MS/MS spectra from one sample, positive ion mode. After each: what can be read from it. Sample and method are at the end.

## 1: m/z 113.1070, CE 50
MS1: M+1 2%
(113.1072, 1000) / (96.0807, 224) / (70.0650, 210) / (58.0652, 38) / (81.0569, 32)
Ion C6H13N2+, likely [M+H]+ of C6H12N2; structure open. Estimated probability 0.96. Eluted at 468 s.
Peak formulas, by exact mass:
- 58.0652 C3H8N+ (C3H5N lost)
- 70.0650 C4H8N+ (C2H5N lost)
- 96.0807 C6H10N+ (NH3 lost)
- 113.1072 C6H13N2+ (precursor)

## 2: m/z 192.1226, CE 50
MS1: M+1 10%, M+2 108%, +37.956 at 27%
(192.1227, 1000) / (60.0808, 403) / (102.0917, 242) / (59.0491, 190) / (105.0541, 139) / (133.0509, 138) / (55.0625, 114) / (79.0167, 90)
Composition C8H18NO4+; not identified further. Estimated probability 1.00. Eluted at 469 s.
Peak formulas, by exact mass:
- 59.0491 C3H7O+
- 60.0808 C3H10N+
- 102.0917 C5H12NO+ (C3H6O3 lost)
- 105.0541 C4H9O3+ (C4H9NO lost)
- 192.1227 C8H18NO4+ (precursor)

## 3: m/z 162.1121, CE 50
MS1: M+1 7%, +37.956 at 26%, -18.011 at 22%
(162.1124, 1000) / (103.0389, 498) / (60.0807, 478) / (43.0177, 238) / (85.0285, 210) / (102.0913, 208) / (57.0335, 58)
Composition C7H16NO3+; not identified further. Class: Organonitrogen compounds. Estimated probability 1.00. Eluted at 469 s.
Peak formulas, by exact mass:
- 43.0177 C2H3O+
- 57.0335 C3H5O+
- 60.0807 C3H10N+
- 85.0285 C4H5O2+ (C3H11NO lost)
- 102.0913 C5H12NO+ (C2H4O2 lost)
- 103.0389 C4H7O3+ (C3H9N lost)
- 162.1124 C7H16NO3+ (precursor)

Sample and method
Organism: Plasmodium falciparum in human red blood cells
Instrument: Thermo Orbitrap Exploris 240
Time: 12 h
Dose: 41 µM
Health: infected
Strain: PfD7-GFP
Material: red blood cells
Run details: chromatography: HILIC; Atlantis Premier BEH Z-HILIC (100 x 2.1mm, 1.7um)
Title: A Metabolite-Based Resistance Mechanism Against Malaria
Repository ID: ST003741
